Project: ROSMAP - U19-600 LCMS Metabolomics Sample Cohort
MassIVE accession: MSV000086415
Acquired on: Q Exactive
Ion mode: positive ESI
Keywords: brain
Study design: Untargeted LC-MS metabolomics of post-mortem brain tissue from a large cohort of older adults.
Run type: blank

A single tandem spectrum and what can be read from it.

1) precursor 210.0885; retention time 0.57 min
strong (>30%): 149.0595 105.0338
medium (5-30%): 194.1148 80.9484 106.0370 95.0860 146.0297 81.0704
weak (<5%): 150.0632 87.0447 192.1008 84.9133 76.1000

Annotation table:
1 (210.0885): The ion is C9H17KNO2+. This ion alone may not settle the call.
Peak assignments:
- m/z 95.0860 C7H11+
- m/z 87.0447 C4H7O2+
- m/z 81.0704 C6H9+
